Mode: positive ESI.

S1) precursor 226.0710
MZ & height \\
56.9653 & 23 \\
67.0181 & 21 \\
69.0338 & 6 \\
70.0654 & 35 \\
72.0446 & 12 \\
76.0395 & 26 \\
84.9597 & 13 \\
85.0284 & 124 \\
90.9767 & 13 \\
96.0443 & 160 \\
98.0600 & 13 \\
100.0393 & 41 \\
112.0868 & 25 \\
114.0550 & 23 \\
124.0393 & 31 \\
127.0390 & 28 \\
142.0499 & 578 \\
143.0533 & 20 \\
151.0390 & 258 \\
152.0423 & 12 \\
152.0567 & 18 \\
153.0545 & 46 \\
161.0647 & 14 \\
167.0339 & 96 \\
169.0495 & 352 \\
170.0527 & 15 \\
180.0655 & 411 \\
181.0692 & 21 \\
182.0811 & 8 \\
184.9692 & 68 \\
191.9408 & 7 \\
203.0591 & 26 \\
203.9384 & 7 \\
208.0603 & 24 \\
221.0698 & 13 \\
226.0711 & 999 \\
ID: C10H12NO5+; most likely C10H11NO5 as [M+H]+. No structure assigned. Confidence 0.93. RT = 1.9 min.
Structure candidates for C10H11NO5 [M+H]+, most likely first: CC(=NCC(=O)O)c1c(O)cc(C)oc1=O (in silico), p=0.25; not listed, p=0.75

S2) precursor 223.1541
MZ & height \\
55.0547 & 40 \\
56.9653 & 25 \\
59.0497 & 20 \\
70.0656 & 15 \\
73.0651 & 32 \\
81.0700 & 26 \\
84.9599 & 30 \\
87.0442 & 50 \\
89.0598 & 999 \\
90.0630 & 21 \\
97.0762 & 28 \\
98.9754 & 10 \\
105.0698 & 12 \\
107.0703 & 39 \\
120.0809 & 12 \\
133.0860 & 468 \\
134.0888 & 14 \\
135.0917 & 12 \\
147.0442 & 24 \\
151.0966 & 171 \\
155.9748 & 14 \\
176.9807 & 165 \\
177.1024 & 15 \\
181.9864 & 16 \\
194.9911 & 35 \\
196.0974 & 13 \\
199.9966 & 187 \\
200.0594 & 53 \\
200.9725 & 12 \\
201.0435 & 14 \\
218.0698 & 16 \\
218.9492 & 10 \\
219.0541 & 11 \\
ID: Fragment formulas: 151.0966 C6H15O4+, 89.0598 C4H9O2+, 87.0442 C4H7O2+. C10H23O5+; most likely C10H22O5 as [M+H]+. No structure assigned. Confidence 0.98. RT = 2.1 min

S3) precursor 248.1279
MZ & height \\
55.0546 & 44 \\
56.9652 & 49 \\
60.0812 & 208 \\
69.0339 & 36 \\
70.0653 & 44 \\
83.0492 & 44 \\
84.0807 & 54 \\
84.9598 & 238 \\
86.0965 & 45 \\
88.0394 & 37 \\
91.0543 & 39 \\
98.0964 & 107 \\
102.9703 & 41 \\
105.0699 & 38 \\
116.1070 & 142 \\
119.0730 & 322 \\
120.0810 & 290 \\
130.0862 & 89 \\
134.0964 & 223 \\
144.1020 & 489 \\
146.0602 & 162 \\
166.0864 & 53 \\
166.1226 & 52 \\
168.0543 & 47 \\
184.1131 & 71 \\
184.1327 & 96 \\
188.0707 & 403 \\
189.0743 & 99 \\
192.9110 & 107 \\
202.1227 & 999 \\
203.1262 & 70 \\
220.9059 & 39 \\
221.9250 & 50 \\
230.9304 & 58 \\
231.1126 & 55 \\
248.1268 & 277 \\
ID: Main product ions: 202.1227 C13H16NO+, 188.0707 C11H10NO2+, 144.1020 C7H14NO2+, 120.0810 C8H10N+. C14H18NO3+; most likely C14H17NO3 as [M+H]+. No structure assigned. Confidence 0.92. RT = 1.2 min

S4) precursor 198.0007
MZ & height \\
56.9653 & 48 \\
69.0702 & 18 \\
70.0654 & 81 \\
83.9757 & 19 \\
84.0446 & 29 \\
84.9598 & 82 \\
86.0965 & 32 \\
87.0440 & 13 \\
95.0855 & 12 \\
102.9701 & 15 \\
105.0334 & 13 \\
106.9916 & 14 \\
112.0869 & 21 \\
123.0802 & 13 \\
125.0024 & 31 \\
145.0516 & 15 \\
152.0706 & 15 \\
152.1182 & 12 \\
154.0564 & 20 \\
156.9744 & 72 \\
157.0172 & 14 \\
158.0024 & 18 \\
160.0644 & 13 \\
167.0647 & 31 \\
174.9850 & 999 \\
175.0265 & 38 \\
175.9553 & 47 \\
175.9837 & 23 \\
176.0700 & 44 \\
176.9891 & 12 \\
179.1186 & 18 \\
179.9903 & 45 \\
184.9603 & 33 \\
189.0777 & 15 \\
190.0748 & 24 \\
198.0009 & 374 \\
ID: No confident match or formula. RT = 2.0 min

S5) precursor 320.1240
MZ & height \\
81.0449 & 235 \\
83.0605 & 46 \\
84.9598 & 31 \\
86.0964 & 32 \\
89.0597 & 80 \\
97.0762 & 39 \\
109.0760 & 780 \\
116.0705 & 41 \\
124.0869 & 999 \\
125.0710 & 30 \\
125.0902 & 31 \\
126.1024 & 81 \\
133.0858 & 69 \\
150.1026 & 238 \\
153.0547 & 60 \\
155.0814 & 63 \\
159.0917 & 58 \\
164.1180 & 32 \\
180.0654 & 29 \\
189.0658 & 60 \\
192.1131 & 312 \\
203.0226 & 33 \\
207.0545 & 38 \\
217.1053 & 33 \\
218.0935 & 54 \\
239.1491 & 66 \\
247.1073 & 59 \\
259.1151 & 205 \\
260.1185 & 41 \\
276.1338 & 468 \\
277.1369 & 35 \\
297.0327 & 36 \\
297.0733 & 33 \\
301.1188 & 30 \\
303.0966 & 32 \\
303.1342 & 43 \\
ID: Main product ions: 276.1338 C14H18N3O3+, 192.1131 C10H14N3O+, 150.1026 C8H12N3+, 124.0869 C6H10N3+, 109.0760 C6H9N2+, 81.0449 C4H5N2+. Best ion formula, uncertain: C15H18N3O5+. Confidence 0.86. RT = 0.7 min

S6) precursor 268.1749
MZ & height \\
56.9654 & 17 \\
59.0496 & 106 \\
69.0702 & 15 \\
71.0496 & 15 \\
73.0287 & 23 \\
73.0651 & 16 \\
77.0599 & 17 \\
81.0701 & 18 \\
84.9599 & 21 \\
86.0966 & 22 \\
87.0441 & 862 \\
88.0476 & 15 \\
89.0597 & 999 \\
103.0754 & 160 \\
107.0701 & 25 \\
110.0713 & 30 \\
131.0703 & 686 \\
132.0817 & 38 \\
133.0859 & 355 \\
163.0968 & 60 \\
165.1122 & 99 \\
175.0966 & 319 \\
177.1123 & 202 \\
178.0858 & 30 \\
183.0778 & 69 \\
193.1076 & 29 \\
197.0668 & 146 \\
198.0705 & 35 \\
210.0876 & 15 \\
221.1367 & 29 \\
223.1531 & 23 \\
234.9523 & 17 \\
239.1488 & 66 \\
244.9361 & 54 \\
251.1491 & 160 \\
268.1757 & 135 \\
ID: C11H26NO6+; most likely C11H22O6 as [M+NH4]+. No structure assigned. Confidence 0.94. RT = 2.2 min.
Structure candidates for C11H22O6 [M+NH4]+, most likely first: COCCOCCOCCOCCOCC=O, p=0.22; methyl 3-[2-[2-(2-methoxyethoxy)ethoxy]ethoxy]propanoate, COCCOCCOCCOCCC(=O)OC, p=0.14; not listed, p=0.64

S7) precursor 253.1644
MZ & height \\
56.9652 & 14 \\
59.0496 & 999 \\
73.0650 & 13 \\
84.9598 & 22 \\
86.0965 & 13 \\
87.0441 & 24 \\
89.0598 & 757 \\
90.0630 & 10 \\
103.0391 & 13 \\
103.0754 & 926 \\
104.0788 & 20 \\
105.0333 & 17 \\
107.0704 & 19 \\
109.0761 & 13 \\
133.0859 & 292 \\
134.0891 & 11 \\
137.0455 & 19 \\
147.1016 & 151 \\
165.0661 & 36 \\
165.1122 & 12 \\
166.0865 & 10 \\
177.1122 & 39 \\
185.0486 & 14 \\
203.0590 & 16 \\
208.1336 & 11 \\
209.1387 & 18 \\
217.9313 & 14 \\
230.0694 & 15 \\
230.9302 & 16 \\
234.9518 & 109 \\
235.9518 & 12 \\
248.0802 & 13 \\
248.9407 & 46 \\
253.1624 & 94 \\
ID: Composition C11H25O6+; not identified further. Confidence 1.00. RT = 2.1 min

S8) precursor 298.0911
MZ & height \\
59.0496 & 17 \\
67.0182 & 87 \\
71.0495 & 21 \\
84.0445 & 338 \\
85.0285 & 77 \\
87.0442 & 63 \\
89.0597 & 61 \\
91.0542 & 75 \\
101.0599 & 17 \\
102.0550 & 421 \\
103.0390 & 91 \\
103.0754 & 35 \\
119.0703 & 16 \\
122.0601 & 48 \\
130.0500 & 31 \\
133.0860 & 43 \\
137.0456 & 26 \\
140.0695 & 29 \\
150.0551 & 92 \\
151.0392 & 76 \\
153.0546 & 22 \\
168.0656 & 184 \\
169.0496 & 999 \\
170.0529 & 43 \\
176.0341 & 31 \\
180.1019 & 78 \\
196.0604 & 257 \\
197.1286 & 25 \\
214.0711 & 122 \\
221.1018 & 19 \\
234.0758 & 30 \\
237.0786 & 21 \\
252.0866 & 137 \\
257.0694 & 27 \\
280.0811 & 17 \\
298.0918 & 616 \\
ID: C13H16NO7+; most likely C13H15NO7 as [M+H]+. No structure assigned. Likely class: Carboxylic acids and derivatives. Confidence 0.79. RT = 2.3 min

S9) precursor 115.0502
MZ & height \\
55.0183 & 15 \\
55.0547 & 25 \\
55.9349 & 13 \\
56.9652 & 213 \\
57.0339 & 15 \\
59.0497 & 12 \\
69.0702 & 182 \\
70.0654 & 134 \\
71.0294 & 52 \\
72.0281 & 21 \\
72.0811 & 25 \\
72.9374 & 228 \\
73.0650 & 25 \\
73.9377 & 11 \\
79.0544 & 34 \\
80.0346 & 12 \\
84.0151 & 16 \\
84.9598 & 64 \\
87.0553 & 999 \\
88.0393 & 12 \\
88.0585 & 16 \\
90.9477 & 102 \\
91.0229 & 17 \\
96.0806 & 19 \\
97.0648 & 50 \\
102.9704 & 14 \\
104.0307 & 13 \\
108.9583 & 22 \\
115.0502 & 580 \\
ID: C4H7N2O2+; most likely C4H6N2O2 as [M+H]+. No structure assigned. Confidence 0.95. RT = 1.1 min.
Structure candidates for C4H6N2O2 [M+H]+, most likely first: 2,5-Diketopiperazine, OC1=NCC(O)=NC1, p=0.18; 5-hydroxy-3-methyl-1H-imidazol-2-one, Cn1cc(O)[nH]c1=O, p=0.06; not listed, p=0.76

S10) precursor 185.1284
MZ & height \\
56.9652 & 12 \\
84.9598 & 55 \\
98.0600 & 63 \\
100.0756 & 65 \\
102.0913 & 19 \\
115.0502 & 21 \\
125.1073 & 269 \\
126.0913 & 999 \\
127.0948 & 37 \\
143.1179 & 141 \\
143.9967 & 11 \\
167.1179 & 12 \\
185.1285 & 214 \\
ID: Composition C9H17N2O2+; not identified further. Confidence 1.00. RT = 0.6 min

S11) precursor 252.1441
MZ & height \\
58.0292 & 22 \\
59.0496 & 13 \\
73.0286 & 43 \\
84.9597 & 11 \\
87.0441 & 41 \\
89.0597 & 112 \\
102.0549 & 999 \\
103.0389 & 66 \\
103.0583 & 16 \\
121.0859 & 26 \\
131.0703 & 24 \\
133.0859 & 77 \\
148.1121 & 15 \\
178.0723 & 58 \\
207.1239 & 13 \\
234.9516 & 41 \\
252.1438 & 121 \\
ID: Fragments: 103.0389 C4H7O3+, 102.0549 C4H8NO2+, 89.0597 C4H9O2+. Composition C10H22NO6+; not identified further. Confidence 1.00. RT = 0.6 min

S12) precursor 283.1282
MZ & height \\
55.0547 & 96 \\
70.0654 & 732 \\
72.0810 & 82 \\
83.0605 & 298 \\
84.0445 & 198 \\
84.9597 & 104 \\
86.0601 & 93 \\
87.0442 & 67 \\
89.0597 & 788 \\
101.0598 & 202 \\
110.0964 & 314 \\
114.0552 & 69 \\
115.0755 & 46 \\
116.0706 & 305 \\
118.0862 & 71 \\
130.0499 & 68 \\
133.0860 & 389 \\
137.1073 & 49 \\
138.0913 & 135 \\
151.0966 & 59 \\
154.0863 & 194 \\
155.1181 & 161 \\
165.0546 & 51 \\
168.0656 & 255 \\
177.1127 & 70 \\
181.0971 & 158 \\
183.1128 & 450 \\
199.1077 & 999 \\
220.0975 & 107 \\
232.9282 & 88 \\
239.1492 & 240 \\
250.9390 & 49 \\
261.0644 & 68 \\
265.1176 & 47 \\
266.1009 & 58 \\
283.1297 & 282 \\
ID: Main product ions: 199.1077 C9H15N2O3+, 183.1128 C9H15N2O2+, 116.0706 C5H10NO2+, 110.0964 C7H12N+, 89.0597 C4H9O2+, 70.0654 C4H8N+. C13H19N2O5+; most likely C13H18N2O5 as [M+H]+. No structure assigned. Confidence 0.81. RT = 1.1 min

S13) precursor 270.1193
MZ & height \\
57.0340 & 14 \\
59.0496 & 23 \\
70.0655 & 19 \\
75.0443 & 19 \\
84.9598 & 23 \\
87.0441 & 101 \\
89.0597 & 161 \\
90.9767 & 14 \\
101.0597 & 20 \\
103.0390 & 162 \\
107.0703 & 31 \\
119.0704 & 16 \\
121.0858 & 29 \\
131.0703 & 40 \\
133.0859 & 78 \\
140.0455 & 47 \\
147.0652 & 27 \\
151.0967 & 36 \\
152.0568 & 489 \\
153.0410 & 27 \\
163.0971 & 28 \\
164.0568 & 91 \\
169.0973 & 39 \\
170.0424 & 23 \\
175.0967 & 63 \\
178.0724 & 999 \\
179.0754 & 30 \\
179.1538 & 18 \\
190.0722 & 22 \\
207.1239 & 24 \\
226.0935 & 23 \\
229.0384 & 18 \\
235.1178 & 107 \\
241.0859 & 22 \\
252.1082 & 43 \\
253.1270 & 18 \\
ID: Peaks explained: 178.0724 C7H8N5O+, 152.0568 C5H6N5O+. C10H16N5O4+; most likely C10H15N5O4 as [M+H]+. No structure assigned. Confidence 0.94. RT = 0.6 min.
Structure candidates for C10H15N5O4 [M+H]+, most likely first: Nc1nc2c(ncn2CCOC(CO)CO)c(=O)[nH]1, p=0.08; 2-amino-9-[2-(2-hydroxyethoxy)ethoxymethyl]-1H-purin-6-one, Nc1nc2c(ncn2COCCOCCO)c(=O)[nH]1, p=0.08; not listed, p=0.84

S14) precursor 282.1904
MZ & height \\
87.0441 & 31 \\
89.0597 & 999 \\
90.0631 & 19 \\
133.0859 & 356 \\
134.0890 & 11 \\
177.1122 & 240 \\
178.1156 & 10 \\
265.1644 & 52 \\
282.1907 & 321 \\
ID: Composition C12H28NO6+; not identified further. Confidence 1.00. RT = 2.2 min

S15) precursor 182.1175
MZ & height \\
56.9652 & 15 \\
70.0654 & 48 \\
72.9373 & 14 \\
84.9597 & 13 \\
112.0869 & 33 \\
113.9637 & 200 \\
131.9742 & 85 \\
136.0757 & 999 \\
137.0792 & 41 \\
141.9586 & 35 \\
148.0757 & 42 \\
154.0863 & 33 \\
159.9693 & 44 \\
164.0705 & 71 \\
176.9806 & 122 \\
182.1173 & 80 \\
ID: C10H16NO2+; most likely C10H15NO2 as [M+H]+. No structure assigned. Confidence 0.98. RT = 1.1 min

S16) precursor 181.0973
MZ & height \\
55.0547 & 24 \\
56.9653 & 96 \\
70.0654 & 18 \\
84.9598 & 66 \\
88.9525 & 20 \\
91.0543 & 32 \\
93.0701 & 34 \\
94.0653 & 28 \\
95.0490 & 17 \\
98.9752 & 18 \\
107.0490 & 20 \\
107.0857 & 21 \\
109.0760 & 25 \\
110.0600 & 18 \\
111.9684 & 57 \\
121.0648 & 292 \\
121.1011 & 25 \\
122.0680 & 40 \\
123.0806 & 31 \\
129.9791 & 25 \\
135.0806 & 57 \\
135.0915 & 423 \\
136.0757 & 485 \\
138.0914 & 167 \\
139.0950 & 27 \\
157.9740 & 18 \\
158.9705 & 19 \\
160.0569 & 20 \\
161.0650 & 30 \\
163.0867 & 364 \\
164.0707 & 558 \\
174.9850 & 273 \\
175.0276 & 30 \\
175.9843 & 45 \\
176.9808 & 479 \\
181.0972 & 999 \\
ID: Composition C9H13N2O2+; not identified further. Confidence 0.99. RT = 2.1 min

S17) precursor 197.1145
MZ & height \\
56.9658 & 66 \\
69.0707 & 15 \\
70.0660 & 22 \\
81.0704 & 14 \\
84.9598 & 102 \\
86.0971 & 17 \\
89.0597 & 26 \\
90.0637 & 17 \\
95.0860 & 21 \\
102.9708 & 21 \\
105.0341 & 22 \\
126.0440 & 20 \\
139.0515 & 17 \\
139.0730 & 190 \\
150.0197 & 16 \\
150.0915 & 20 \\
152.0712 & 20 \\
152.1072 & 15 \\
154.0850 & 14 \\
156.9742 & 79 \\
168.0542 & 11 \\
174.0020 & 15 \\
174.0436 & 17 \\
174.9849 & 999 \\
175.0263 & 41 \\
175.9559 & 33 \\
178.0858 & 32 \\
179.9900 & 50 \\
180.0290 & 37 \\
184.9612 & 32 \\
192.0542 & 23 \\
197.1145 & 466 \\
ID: Not annotated. RT = 1.7 min

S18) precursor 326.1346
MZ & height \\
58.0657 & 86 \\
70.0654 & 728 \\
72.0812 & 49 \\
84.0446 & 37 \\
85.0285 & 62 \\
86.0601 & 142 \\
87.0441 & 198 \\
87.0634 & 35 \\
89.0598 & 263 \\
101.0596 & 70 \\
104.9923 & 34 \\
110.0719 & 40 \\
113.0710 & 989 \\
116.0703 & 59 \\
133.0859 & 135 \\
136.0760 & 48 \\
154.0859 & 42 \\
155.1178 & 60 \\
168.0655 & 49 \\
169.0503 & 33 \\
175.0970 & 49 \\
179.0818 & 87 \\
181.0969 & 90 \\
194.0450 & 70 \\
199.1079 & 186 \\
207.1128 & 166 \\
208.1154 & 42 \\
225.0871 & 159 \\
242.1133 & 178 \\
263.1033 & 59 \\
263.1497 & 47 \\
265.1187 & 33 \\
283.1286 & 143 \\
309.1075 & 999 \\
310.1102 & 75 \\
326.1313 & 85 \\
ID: C14H20N3O6+; most likely C14H19N3O6 as [M+H]+. No structure assigned. Confidence 0.72. RT = 2.1 min

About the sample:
Source: Homo sapiens
Instrument: Q Exactive
Study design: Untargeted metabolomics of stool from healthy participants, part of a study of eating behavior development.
Extract: ethanol-water (9:1)
Material: stool
Method: C18 RP-UHPLC, Q Exactive, positive mode
Clinical group: healthy
Project: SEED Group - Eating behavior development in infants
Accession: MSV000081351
